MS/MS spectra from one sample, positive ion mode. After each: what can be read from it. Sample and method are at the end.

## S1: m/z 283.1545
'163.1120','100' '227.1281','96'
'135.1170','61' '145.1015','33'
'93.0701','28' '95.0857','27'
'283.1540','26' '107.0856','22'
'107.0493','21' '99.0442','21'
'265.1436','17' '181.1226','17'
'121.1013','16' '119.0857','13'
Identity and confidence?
Composition C15H23O5+; not identified further. (p = 1.00). RT = 197 s.
Peaks: m/z 93.0701 C7H9+ (C8H14O5 lost); m/z 95.0857 C7H11+ (C8H12O5 lost); m/z 99.0442 C5H7O2+ (C10H16O3 lost); m/z 107.0493 C7H7O+ (C8H16O4 lost); m/z 107.0856 C8H11+ (C7H12O5 lost); m/z 119.0857 C9H11+ (C6H12O5 lost); m/z 121.1013 C9H13+ (C6H10O5 lost); m/z 135.1170 C10H15+ (C5H8O5 lost); m/z 145.1015 C11H13+ (C4H10O5 lost); m/z 163.1120 C11H15O+ (C4H8O4 lost); m/z 181.1226 C11H17O2+ (C4H6O3 lost); m/z 227.1281 C12H19O4+ (C3H4O lost); m/z 265.1436 C15H21O4+ (H2O lost); m/z 283.1540 C15H23O5+ (precursor)

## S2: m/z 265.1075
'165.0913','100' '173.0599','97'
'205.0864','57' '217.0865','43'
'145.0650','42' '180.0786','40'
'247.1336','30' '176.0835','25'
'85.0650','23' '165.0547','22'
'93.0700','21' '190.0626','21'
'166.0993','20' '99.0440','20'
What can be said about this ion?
Composition C14H17O5+; not identified further. (p = 0.98). RT = 200 s.
Peaks: m/z 85.0650 C5H9O+ (C9H8O4 lost); m/z 93.0700 C7H9+ (C7H8O5 lost); m/z 99.0440 C5H7O2+ (C9H10O3 lost); m/z 145.0650 C10H9O+ (C4H8O4 lost); m/z 165.0547 C9H9O3+ (C5H8O2 lost); m/z 165.0913 C10H13O2+ (C4H4O3 lost); m/z 166.0993 C10H14O2+•; m/z 173.0599 C11H9O2+ (C3H8O3 lost); m/z 176.0835 C11H12O2+•; m/z 180.0786 C10H12O3+•; m/z 190.0626 C11H10O3+•; m/z 205.0864 C12H13O3+ (C2H4O2 lost); m/z 217.0865 C13H13O3+ (CH4O2 lost)

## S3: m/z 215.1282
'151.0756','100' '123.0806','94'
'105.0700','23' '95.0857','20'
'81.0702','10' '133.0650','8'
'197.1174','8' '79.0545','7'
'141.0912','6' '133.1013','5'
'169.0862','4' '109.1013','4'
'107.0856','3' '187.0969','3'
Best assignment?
Composition C11H19O4+; not identified further. May be an in-source fragment. (p = 1.00). RT = 213 s.
Peaks: m/z 79.0545 C6H7+ (C5H12O4 lost); m/z 81.0702 C6H9+ (C5H10O4 lost); m/z 95.0857 C7H11+ (C4H8O4 lost); m/z 105.0700 C8H9+ (C3H10O4 lost); m/z 133.0650 C9H9O+ (C2H10O3 lost); m/z 133.1013 C10H13+ (CH6O4 lost); m/z 141.0912 C8H13O2+ (C3H6O2 lost); m/z 151.0756 C9H11O2+ (C2H8O2 lost); m/z 197.1174 C11H17O3+ (H2O lost)

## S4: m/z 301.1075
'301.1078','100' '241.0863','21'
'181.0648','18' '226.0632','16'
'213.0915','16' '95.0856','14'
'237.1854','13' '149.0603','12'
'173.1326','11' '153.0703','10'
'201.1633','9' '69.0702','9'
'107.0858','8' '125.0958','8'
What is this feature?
Composition C17H17O5+; not identified further. (p = 0.99). RT = 240 s.
Peaks: m/z 69.0702 C5H9+; m/z 95.0856 C7H11+; m/z 107.0858 C8H11+ (C9H6O5 lost); m/z 149.0603 C9H9O2+ (C8H8O3 lost); m/z 153.0703 C12H9+ (C5H8O5 lost); m/z 181.0648 C13H9O+ (C4H8O4 lost); m/z 213.0915 C14H13O2+ (C3H4O3 lost); m/z 226.0632 C14H10O3+•; m/z 241.0863 C15H13O3+ (C2H4O2 lost); m/z 301.1078 C17H17O5+ (precursor)
Ranked candidates for C17H16O5 [M+H]+: COc1cc(C=Cc2cc(C=O)c(O)c(OC)c2)ccc1O: 0.21; Pterolinus A, COc1ccc(-c2c(C)oc3cc(OC)c(O)cc23)cc1O: 0.08; COc1ccc(C=Cc2cc(OC)c3c(c2)OCO3)cc1O: 0.06; Dehydromelanoxin, COc1ccc(-c2oc3cc(OC)c(O)cc3c2C)cc1O: 0.05; COc1cc(C=Cc2cc(C=O)cc(OC)c2O)ccc1O (in silico): 0.04; something else: 0.56

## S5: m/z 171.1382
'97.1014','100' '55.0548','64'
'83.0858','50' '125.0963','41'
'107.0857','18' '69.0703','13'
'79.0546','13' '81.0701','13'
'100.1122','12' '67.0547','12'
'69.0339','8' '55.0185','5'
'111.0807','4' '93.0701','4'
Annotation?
Composition C10H19O2+; not identified further. May be an in-source fragment. (p = 1.00). RT = 239 s.
Peaks: m/z 55.0185 C3H3O+ (C7H16O lost); m/z 55.0548 C4H7+ (C6H12O2 lost); m/z 67.0547 C5H7+ (C5H12O2 lost); m/z 69.0339 C4H5O+ (C6H14O lost); m/z 69.0703 C5H9+ (C5H10O2 lost); m/z 79.0546 C6H7+ (C4H12O2 lost); m/z 81.0701 C6H9+ (C4H10O2 lost); m/z 83.0858 C6H11+ (C4H8O2 lost); m/z 93.0701 C7H9+ (C3H10O2 lost); m/z 97.1014 C7H13+ (C3H6O2 lost); m/z 107.0857 C8H11+ (C2H8O2 lost); m/z 111.0807 C7H11O+ (C3H8O lost); m/z 125.0963 C8H13O+ (C2H6O lost)

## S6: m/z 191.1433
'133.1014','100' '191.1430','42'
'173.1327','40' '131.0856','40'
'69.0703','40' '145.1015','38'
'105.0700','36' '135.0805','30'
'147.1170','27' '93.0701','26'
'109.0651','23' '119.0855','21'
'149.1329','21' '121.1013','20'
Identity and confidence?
Composition C13H19O+; not identified further. May be an in-source fragment. (p = 1.00). RT = 195 s.
Peaks: m/z 69.0703 C5H9+ (C8H10O lost); m/z 93.0701 C7H9+ (C6H10O lost); m/z 105.0700 C8H9+ (C5H10O lost); m/z 109.0651 C7H9O+ (C6H10 lost); m/z 119.0855 C9H11+ (C4H8O lost); m/z 121.1013 C9H13+ (C4H6O lost); m/z 131.0856 C10H11+ (C3H8O lost); m/z 133.1014 C10H13+ (C3H6O lost); m/z 135.0805 C9H11O+ (C4H8 lost); m/z 145.1015 C11H13+ (C2H6O lost); m/z 147.1170 C11H15+ (C2H4O lost); m/z 149.1329 C11H17+ (C2H2O lost); m/z 173.1327 C13H17+ (H2O lost); m/z 191.1430 C13H19O+ (precursor)

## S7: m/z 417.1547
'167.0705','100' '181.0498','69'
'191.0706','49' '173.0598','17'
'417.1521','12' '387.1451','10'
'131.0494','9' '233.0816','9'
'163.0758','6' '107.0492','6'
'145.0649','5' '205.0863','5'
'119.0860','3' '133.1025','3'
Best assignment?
Composition C22H25O8+; not identified further. (p = 1.00). RT = 228 s.
Peaks: m/z 107.0492 C7H7O+; m/z 131.0494 C9H7O+; m/z 145.0649 C10H9O+; m/z 163.0758 C10H11O2+; m/z 167.0705 C9H11O3+; m/z 173.0598 C11H9O2+; m/z 181.0498 C9H9O4+; m/z 191.0706 C11H11O3+; m/z 205.0863 C12H13O3+; m/z 233.0816 C13H13O4+ (C9H12O4 lost); m/z 387.1451 C21H23O7+ (CH2O lost); m/z 417.1521 C22H25O8+ (precursor)

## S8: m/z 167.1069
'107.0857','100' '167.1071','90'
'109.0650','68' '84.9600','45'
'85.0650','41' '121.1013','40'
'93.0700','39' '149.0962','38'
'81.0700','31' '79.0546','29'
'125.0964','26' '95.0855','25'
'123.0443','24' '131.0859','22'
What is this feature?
Composition C10H15O2+; not identified further. (p = 1.00). RT = 225 s.
Peaks: m/z 79.0546 C6H7+ (C4H8O2 lost); m/z 81.0700 C6H9+ (C4H6O2 lost); m/z 85.0650 C5H9O+ (C5H6O lost); m/z 93.0700 C7H9+ (C3H6O2 lost); m/z 95.0855 C7H11+ (C3H4O2 lost); m/z 107.0857 C8H11+ (C2H4O2 lost); m/z 109.0650 C7H9O+ (C3H6O lost); m/z 121.1013 C9H13+ (CH2O2 lost); m/z 123.0443 C7H7O2+ (C3H8 lost); m/z 125.0964 C8H13O+ (C2H2O lost); m/z 131.0859 C10H11+ (2 H2O lost); m/z 149.0962 C10H13O+ (H2O lost); m/z 167.1071 C10H15O2+ (precursor)

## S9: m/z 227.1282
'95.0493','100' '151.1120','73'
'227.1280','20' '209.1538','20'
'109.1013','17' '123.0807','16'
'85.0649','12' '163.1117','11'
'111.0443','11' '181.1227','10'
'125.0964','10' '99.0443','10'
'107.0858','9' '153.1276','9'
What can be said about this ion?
Composition C12H19O4+; not identified further. (p = 0.99). RT = 247 s.
Peaks: m/z 85.0649 C5H9O+ (C7H10O3 lost); m/z 95.0493 C6H7O+ (C6H12O3 lost); m/z 99.0443 C5H7O2+ (C7H12O2 lost); m/z 107.0858 C8H11+ (C4H8O4 lost); m/z 109.1013 C8H13+ (C4H6O4 lost); m/z 111.0443 C6H7O2+ (C6H12O2 lost); m/z 125.0964 C8H13O+ (C4H6O3 lost); m/z 151.1120 C10H15O+ (C2H4O3 lost); m/z 153.1276 C10H17O+ (C2H2O3 lost); m/z 163.1117 C11H15O+ (CH2O2 + H2O lost); m/z 181.1227 C11H17O2+ (CH2O2 lost); m/z 227.1280 C12H19O4+ (precursor)

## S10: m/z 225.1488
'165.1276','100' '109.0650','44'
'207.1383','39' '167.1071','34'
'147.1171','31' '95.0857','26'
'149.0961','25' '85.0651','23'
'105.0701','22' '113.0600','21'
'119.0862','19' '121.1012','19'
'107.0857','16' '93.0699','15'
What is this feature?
Composition C13H21O3+; not identified further. (p = 1.00). RT = 254 s.
Peaks: m/z 85.0651 C5H9O+ (C8H12O2 lost); m/z 93.0699 C7H9+ (C6H12O3 lost); m/z 95.0857 C7H11+ (C6H10O3 lost); m/z 105.0701 C8H9+ (C5H12O3 lost); m/z 107.0857 C8H11+ (C5H10O3 lost); m/z 109.0650 C7H9O+ (C6H12O2 lost); m/z 113.0600 C6H9O2+ (C7H12O lost); m/z 119.0862 C9H11+ (C4H10O3 lost); m/z 121.1012 C9H13+ (C4H8O3 lost); m/z 147.1171 C11H15+ (C2H6O3 lost); m/z 149.0961 C10H13O+ (C3H8O2 lost); m/z 165.1276 C11H17O+ (C2H4O2 lost); m/z 167.1071 C10H15O2+ (C3H6O lost); m/z 207.1383 C13H19O2+ (H2O lost)

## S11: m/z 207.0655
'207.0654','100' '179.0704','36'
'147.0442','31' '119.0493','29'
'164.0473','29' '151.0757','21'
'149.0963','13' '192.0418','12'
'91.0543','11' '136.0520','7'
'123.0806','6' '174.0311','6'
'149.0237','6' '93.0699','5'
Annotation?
Composition C11H11O4+; not identified further. (p = 1.00). RT = 253 s.
Peaks: m/z 91.0543 C7H7+ (C4H4O4 lost); m/z 93.0699 C7H9+ (C4H2O4 lost); m/z 119.0493 C8H7O+ (C3H4O3 lost); m/z 136.0520 C8H8O2+•; m/z 147.0442 C9H7O2+ (C2H4O2 lost); m/z 149.0237 C8H5O3+ (C3H6O lost); m/z 151.0757 C9H11O2+ (C2O2 lost); m/z 164.0473 C9H8O3+•; m/z 174.0311 C10H6O3+•; m/z 179.0704 C10H11O3+ (CO lost); m/z 192.0418 C10H8O4+•; m/z 207.0654 C11H11O4+ (precursor)

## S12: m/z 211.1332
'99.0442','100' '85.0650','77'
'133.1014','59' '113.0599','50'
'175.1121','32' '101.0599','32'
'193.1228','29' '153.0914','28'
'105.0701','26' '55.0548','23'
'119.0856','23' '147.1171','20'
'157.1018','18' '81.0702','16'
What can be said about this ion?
Composition C12H19O3+; not identified further. (p = 1.00). RT = 226 s.
Peaks: m/z 55.0548 C4H7+ (C8H12O3 lost); m/z 81.0702 C6H9+ (C6H10O3 lost); m/z 85.0650 C5H9O+ (C7H10O2 lost); m/z 99.0442 C5H7O2+ (C7H12O lost); m/z 101.0599 C5H9O2+ (C7H10O lost); m/z 105.0701 C8H9+ (C4H10O3 lost); m/z 113.0599 C6H9O2+ (C6H10O lost); m/z 119.0856 C9H11+ (C3H8O3 lost); m/z 133.1014 C10H13+ (C2H6O3 lost); m/z 147.1171 C11H15+ (CH2O2 + H2O lost); m/z 153.0914 C9H13O2+ (C3H6O lost); m/z 157.1018 C12H13+ (3 H2O lost); m/z 175.1121 C12H15O+ (2 H2O lost); m/z 193.1228 C12H17O2+ (H2O lost)

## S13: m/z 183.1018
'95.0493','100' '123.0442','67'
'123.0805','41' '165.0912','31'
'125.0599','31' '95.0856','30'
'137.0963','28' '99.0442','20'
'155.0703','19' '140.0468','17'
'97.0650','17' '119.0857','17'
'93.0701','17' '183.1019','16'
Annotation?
Composition C10H15O3+; not identified further. (p = 1.00). RT = 233 s.
Peaks: m/z 93.0701 C7H9+ (C3H6O3 lost); m/z 95.0493 C6H7O+ (C4H8O2 lost); m/z 95.0856 C7H11+ (C3H4O3 lost); m/z 97.0650 C6H9O+ (C4H6O2 lost); m/z 99.0442 C5H7O2+ (C5H8O lost); m/z 119.0857 C9H11+ (CH2O2 + H2O lost); m/z 123.0442 C7H7O2+ (C3H8O lost); m/z 125.0599 C7H9O2+ (C3H6O lost); m/z 137.0963 C9H13O+ (CH2O2 lost); m/z 140.0468 C7H8O3+•; m/z 155.0703 C8H11O3+ (C2H4 lost); m/z 165.0912 C10H13O2+ (H2O lost); m/z 183.1019 C10H15O3+ (precursor)

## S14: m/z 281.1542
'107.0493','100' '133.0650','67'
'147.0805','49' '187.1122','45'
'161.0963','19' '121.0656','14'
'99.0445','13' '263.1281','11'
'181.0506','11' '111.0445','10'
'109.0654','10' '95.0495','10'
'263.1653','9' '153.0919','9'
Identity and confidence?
Composition C19H21O2+; not identified further. (p = 0.98). RT = 200 s.
Peaks: m/z 95.0495 C6H7O+ (C13H14O lost); m/z 99.0445 C5H7O2+ (C14H14 lost); m/z 107.0493 C7H7O+ (C12H14O lost); m/z 109.0654 C7H9O+ (C12H12O lost); m/z 111.0445 C6H7O2+ (C13H14 lost); m/z 121.0656 C8H9O+ (C11H12O lost); m/z 133.0650 C9H9O+ (C10H12O lost); m/z 147.0805 C10H11O+ (C9H10O lost); m/z 153.0919 C9H13O2+ (C10H8 lost); m/z 161.0963 C11H13O+ (C8H8O lost); m/z 187.1122 C13H15O+ (C6H6O lost)

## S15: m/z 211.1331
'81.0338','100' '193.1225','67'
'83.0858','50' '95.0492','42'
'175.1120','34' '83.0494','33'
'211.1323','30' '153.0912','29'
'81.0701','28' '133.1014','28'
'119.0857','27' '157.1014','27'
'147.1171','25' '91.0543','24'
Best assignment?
Composition C12H19O3+; not identified further. (p = 1.00). RT = 242 s.
Peaks: m/z 81.0338 C5H5O+ (C7H14O2 lost); m/z 81.0701 C6H9+ (C6H10O3 lost); m/z 83.0494 C5H7O+ (C7H12O2 lost); m/z 83.0858 C6H11+ (C6H8O3 lost); m/z 91.0543 C7H7+ (C5H12O3 lost); m/z 95.0492 C6H7O+ (C6H12O2 lost); m/z 119.0857 C9H11+ (C3H8O3 lost); m/z 133.1014 C10H13+ (C2H6O3 lost); m/z 147.1171 C11H15+ (CH2O2 + H2O lost); m/z 153.0912 C9H13O2+ (C3H6O lost); m/z 157.1014 C12H13+ (3 H2O lost); m/z 175.1120 C12H15O+ (2 H2O lost); m/z 193.1225 C12H17O2+ (H2O lost); m/z 211.1323 C12H19O3+ (precursor)

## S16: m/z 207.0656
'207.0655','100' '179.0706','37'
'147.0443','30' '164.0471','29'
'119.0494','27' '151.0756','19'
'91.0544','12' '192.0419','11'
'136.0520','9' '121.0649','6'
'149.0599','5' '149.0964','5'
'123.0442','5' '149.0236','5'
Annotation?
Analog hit: 3,4-Dimethoxycinnamic acid | COc1ccc(C=CC(=O)O)cc1OC | [M+H-H2O]+ | delta +15.9949 | +O. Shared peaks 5, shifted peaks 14. That gives C11H11O4+. Treat the relationship as a lead only. RT = 221 s.
Peaks: m/z 91.0544 C7H7+ (C4H4O4 lost); m/z 119.0494 C8H7O+ (C3H4O3 lost); m/z 121.0649 C8H9O+ (C3H2O3 lost); m/z 123.0442 C7H7O2+ (C4H4O2 lost); m/z 136.0520 C8H8O2+•; m/z 147.0443 C9H7O2+ (C2H4O2 lost); m/z 149.0236 C8H5O3+ (C3H6O lost); m/z 149.0599 C9H9O2+ (C2H2O2 lost); m/z 151.0756 C9H11O2+ (C2O2 lost); m/z 164.0471 C9H8O3+•; m/z 179.0706 C10H11O3+ (CO lost); m/z 192.0419 C10H8O4+•; m/z 207.0655 C11H11O4+ (precursor)

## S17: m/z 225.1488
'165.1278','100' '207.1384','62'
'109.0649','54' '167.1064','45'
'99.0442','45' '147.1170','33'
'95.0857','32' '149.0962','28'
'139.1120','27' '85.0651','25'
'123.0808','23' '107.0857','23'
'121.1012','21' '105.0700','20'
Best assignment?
Composition C13H21O3+; not identified further. (p = 1.00). RT = 232 s.
Peaks: m/z 85.0651 C5H9O+ (C8H12O2 lost); m/z 95.0857 C7H11+ (C6H10O3 lost); m/z 99.0442 C5H7O2+ (C8H14O lost); m/z 105.0700 C8H9+ (C5H12O3 lost); m/z 107.0857 C8H11+ (C5H10O3 lost); m/z 109.0649 C7H9O+ (C6H12O2 lost); m/z 121.1012 C9H13+ (C4H8O3 lost); m/z 139.1120 C9H15O+ (C4H6O2 lost); m/z 147.1170 C11H15+ (C2H6O3 lost); m/z 149.0962 C10H13O+ (C3H8O2 lost); m/z 165.1278 C11H17O+ (C2H4O2 lost); m/z 167.1064 C10H15O2+ (C3H6O lost); m/z 207.1384 C13H19O2+ (H2O lost)

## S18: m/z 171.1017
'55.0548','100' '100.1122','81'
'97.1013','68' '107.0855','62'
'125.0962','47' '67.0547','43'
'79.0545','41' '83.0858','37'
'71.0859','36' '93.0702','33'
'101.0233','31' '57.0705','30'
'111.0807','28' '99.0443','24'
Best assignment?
Composition C9H15O3+; not identified further. (p = 0.99). RT = 230 s.
Peaks: m/z 55.0548 C4H7+ (C5H8O3 lost); m/z 57.0705 C4H9+ (C5H6O3 lost); m/z 67.0547 C5H7+ (C4H8O3 lost); m/z 71.0859 C5H11+ (C4H4O3 lost); m/z 79.0545 C6H7+ (C3H8O3 lost); m/z 83.0858 C6H11+ (C3H4O3 lost); m/z 93.0702 C7H9+ (C2H6O3 lost); m/z 97.1013 C7H13+ (C2H2O3 lost); m/z 99.0443 C5H7O2+ (C4H8O lost); m/z 101.0233 C4H5O3+ (C5H10 lost); m/z 107.0855 C8H11+ (CH2O2 + H2O lost); m/z 111.0807 C7H11O+ (C2H4O2 lost); m/z 125.0962 C8H13O+ (CH2O2 lost)

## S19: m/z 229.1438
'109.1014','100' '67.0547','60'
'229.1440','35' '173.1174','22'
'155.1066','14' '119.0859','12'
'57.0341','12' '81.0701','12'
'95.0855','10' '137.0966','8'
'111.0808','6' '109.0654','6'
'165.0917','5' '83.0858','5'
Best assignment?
Likely formula C12H20O4 ([M+H]+, ion C12H21O4+). (p = 0.95). RT = 219 s.
Peaks: m/z 57.0341 C3H5O+ (C9H16O3 lost); m/z 67.0547 C5H7+ (C7H14O4 lost); m/z 81.0701 C6H9+ (C6H12O4 lost); m/z 83.0858 C6H11+ (C6H10O4 lost); m/z 95.0855 C7H11+ (C5H10O4 lost); m/z 109.0654 C7H9O+ (C5H12O3 lost); m/z 109.1014 C8H13+ (C4H8O4 lost); m/z 111.0808 C7H11O+ (C5H10O3 lost); m/z 119.0859 C9H11+ (C3H10O4 lost); m/z 137.0966 C9H13O+ (C3H8O3 lost); m/z 155.1066 C9H15O2+ (C3H6O2 lost); m/z 165.0917 C10H13O2+ (C2H8O2 lost); m/z 173.1174 C9H17O3+ (C3H4O lost); m/z 229.1440 C12H21O4+ (precursor)

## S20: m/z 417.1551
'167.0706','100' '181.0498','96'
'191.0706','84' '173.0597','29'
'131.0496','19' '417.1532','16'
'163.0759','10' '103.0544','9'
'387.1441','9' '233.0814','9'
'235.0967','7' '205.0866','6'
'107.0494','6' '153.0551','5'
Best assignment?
Composition C22H25O8+; not identified further. (p = 0.97). RT = 212 s.
Peaks: m/z 103.0544 C8H7+; m/z 107.0494 C7H7O+; m/z 131.0496 C9H7O+; m/z 153.0551 C8H9O3+; m/z 163.0759 C10H11O2+; m/z 167.0706 C9H11O3+; m/z 173.0597 C11H9O2+; m/z 181.0498 C9H9O4+; m/z 191.0706 C11H11O3+; m/z 205.0866 C12H13O3+; m/z 233.0814 C13H13O4+ (C9H12O4 lost); m/z 235.0967 C13H15O4+ (C9H10O4 lost); m/z 387.1441 C21H23O7+ (CH2O lost); m/z 417.1532 C22H25O8+ (precursor)

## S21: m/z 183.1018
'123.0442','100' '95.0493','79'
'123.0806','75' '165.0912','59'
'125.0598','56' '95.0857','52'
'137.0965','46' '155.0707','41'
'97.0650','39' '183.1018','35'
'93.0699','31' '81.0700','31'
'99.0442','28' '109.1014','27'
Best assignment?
Composition C10H15O3+; not identified further. (p = 1.00). RT = 257 s.
Peaks: m/z 81.0700 C6H9+ (C4H6O3 lost); m/z 93.0699 C7H9+ (C3H6O3 lost); m/z 95.0493 C6H7O+ (C4H8O2 lost); m/z 95.0857 C7H11+ (C3H4O3 lost); m/z 97.0650 C6H9O+ (C4H6O2 lost); m/z 99.0442 C5H7O2+ (C5H8O lost); m/z 109.1014 C8H13+ (C2H2O3 lost); m/z 123.0442 C7H7O2+ (C3H8O lost); m/z 125.0598 C7H9O2+ (C3H6O lost); m/z 137.0965 C9H13O+ (CH2O2 lost); m/z 155.0707 C8H11O3+ (C2H4 lost); m/z 165.0912 C10H13O2+ (H2O lost); m/z 183.1018 C10H15O3+ (precursor)

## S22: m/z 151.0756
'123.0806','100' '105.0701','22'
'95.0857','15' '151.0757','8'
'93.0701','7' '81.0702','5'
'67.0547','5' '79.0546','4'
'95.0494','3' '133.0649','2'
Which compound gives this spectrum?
Composition C9H11O2+; not identified further. (p = 1.00). RT = 200 s.
Peaks: m/z 67.0547 C5H7+ (C4H4O2 lost); m/z 79.0546 C6H7+ (C3H4O2 lost); m/z 81.0702 C6H9+ (C3H2O2 lost); m/z 93.0701 C7H9+ (C2H2O2 lost); m/z 95.0857 C7H11+ (C2O2 lost); m/z 105.0701 C8H9+ (CH2O2 lost); m/z 151.0757 C9H11O2+ (precursor)

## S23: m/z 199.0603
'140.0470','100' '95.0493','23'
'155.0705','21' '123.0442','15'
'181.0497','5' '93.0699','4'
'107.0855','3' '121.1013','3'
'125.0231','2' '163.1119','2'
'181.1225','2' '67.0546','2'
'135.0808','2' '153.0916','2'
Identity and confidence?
C9H10O5, [M+H]+: Syringic acid or an isomer (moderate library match). COc1cc(C(=O)O)cc(OC)c1O. RT = 196 s.
Peaks: m/z 67.0546 C5H7+ (C4H4O5 lost); m/z 95.0493 C6H7O+ (C3H4O4 lost); m/z 123.0442 C7H7O2+ (C2H4O3 lost); m/z 125.0231 C6H5O3+ (C3H6O2 lost); m/z 140.0470 C7H8O3+•; m/z 155.0705 C8H11O3+ (CO2 lost); m/z 181.0497 C9H9O4+ (H2O lost)

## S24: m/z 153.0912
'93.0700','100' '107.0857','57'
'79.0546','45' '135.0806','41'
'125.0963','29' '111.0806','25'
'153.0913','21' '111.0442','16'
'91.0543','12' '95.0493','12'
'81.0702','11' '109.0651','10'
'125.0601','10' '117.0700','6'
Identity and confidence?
Composition C9H13O2+; not identified further. (p = 1.00). RT = 238 s.
Peaks: m/z 79.0546 C6H7+ (C3H6O2 lost); m/z 81.0702 C6H9+ (C3H4O2 lost); m/z 91.0543 C7H7+ (C2H6O2 lost); m/z 93.0700 C7H9+ (C2H4O2 lost); m/z 95.0493 C6H7O+ (C3H6O lost); m/z 107.0857 C8H11+ (CH2O2 lost); m/z 109.0651 C7H9O+ (C2H4O lost); m/z 111.0442 C6H7O2+ (C3H6 lost); m/z 111.0806 C7H11O+ (C2H2O lost); m/z 117.0700 C9H9+ (2 H2O lost); m/z 125.0601 C7H9O2+ (C2H4 lost); m/z 125.0963 C8H13O+ (CO lost); m/z 135.0806 C9H11O+ (H2O lost); m/z 153.0913 C9H13O2+ (precursor)

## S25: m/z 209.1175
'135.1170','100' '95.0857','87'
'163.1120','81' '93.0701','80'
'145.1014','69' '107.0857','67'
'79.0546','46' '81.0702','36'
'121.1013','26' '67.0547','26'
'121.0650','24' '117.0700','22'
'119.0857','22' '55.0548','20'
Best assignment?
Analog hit: Dihydroactinidiolide | CC1(C)CCCC2(C)OC(=O)C=C12 | [M+H]+ | delta +27.9949 | +CO. 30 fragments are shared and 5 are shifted. Likely C12H16O3, observed as [M+H]+. The scaffold is a hypothesis. RT = 210 s.
Peaks: m/z 55.0548 C4H7+ (C8H10O3 lost); m/z 67.0547 C5H7+ (C7H10O3 lost); m/z 79.0546 C6H7+ (C6H10O3 lost); m/z 81.0702 C6H9+ (C6H8O3 lost); m/z 93.0701 C7H9+ (C5H8O3 lost); m/z 95.0857 C7H11+ (C5H6O3 lost); m/z 107.0857 C8H11+ (C4H6O3 lost); m/z 117.0700 C9H9+ (C3H8O3 lost); m/z 119.0857 C9H11+ (C3H6O3 lost); m/z 121.0650 C8H9O+ (C4H8O2 lost); m/z 121.1013 C9H13+ (C3H4O3 lost); m/z 135.1170 C10H15+ (C2H2O3 lost); m/z 145.1014 C11H13+ (CH2O2 + H2O lost); m/z 163.1120 C11H15O+ (CH2O2 lost)

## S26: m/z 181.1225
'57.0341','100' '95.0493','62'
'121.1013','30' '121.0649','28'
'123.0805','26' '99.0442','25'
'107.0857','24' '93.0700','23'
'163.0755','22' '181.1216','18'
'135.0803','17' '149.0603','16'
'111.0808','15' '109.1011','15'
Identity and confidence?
Composition C11H17O2+; not identified further. May be an in-source fragment. (p = 0.99). RT = 192 s.
Peaks: m/z 57.0341 C3H5O+ (C8H12O lost); m/z 93.0700 C7H9+ (C4H8O2 lost); m/z 95.0493 C6H7O+ (C5H10O lost); m/z 99.0442 C5H7O2+ (C6H10 lost); m/z 107.0857 C8H11+ (C3H6O2 lost); m/z 109.1011 C8H13+ (C3H4O2 lost); m/z 111.0808 C7H11O+ (C4H6O lost); m/z 121.0649 C8H9O+ (C3H8O lost); m/z 121.1013 C9H13+ (C2H4O2 lost); m/z 135.0803 C9H11O+ (C2H6O lost); m/z 181.1216 C11H17O2+ (precursor)

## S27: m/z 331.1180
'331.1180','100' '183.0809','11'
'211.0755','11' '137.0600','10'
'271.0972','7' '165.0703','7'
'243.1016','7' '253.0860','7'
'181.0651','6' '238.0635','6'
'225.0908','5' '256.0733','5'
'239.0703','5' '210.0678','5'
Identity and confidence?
Likely formula C18H18O6 ([M+H]+, ion C18H19O6+). (p = 0.74). RT = 230 s.
Peaks: m/z 137.0600 C8H9O2+ (C10H10O4 lost); m/z 165.0703 C13H9+ (C5H10O6 lost); m/z 181.0651 C13H9O+ (C5H10O5 lost); m/z 183.0809 C13H11O+ (C5H8O5 lost); m/z 210.0678 C14H10O2+•; m/z 211.0755 C14H11O2+ (C4H8O4 lost); m/z 225.0908 C15H13O2+ (C3H6O4 lost); m/z 238.0635 C15H10O3+•; m/z 239.0703 C15H11O3+ (C3H8O3 lost); m/z 243.1016 C15H15O3+ (C3H4O3 lost); m/z 253.0860 C16H13O3+ (C2H6O3 lost); m/z 256.0733 C15H12O4+•; m/z 271.0972 C16H15O4+ (C2H4O2 lost); m/z 331.1180 C18H19O6+ (precursor)

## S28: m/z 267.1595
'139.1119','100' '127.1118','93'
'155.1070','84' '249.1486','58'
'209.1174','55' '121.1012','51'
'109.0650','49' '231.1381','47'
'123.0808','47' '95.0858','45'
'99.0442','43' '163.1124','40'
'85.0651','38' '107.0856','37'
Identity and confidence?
Composition C15H23O4+; not identified further. (p = 1.00). RT = 220 s.
Peaks: m/z 85.0651 C5H9O+ (C10H14O3 lost); m/z 95.0858 C7H11+ (C8H12O4 lost); m/z 99.0442 C5H7O2+ (C10H16O2 lost); m/z 107.0856 C8H11+ (C7H12O4 lost); m/z 109.0650 C7H9O+ (C8H14O3 lost); m/z 121.1012 C9H13+ (C6H10O4 lost); m/z 127.1118 C8H15O+ (C7H8O3 lost); m/z 139.1119 C9H15O+ (C6H8O3 lost); m/z 155.1070 C9H15O2+ (C6H8O2 lost); m/z 163.1124 C11H15O+ (C4H8O3 lost); m/z 209.1174 C12H17O3+ (C3H6O lost); m/z 231.1381 C15H19O2+ (2 H2O lost); m/z 249.1486 C15H21O3+ (H2O lost)

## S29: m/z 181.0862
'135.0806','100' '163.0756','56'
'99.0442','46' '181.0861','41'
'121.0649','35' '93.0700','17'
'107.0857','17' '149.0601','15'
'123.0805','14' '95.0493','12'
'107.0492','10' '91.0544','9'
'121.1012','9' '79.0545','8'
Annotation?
Composition C10H13O3+; not identified further. (p = 1.00). RT = 217 s.
Peaks: m/z 79.0545 C6H7+ (C4H6O3 lost); m/z 91.0544 C7H7+ (C3H6O3 lost); m/z 93.0700 C7H9+ (C3H4O3 lost); m/z 95.0493 C6H7O+ (C4H6O2 lost); m/z 99.0442 C5H7O2+ (C5H6O lost); m/z 107.0492 C7H7O+ (C3H6O2 lost); m/z 107.0857 C8H11+ (C2H2O3 lost); m/z 121.0649 C8H9O+ (C2H4O2 lost); m/z 135.0806 C9H11O+ (CH2O2 lost); m/z 149.0601 C9H9O2+ (CH4O lost); m/z 163.0756 C10H11O2+ (H2O lost); m/z 181.0861 C10H13O3+ (precursor)

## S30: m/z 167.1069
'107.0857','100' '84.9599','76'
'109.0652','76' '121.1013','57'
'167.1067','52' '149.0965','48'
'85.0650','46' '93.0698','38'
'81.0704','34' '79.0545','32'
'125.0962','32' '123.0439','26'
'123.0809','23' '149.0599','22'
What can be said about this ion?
Composition C10H15O2+; not identified further. (p = 1.00). RT = 241 s.
Peaks: m/z 79.0545 C6H7+ (C4H8O2 lost); m/z 81.0704 C6H9+ (C4H6O2 lost); m/z 85.0650 C5H9O+ (C5H6O lost); m/z 93.0698 C7H9+ (C3H6O2 lost); m/z 107.0857 C8H11+ (C2H4O2 lost); m/z 109.0652 C7H9O+ (C3H6O lost); m/z 121.1013 C9H13+ (CH2O2 lost); m/z 123.0439 C7H7O2+ (C3H8 lost); m/z 125.0962 C8H13O+ (C2H2O lost); m/z 149.0965 C10H13O+ (H2O lost); m/z 167.1067 C10H15O2+ (precursor)

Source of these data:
Organism: Homo sapiens
Acquired on: Q Exactive
Study design: Skin swabs from palms, back of hand and forehead were compared between people working in a pharmacy and people in a controlled environment. The study looks at possible drug contamination on skin.
Material: skin swab
Data set: Pharm vs Control Skin study
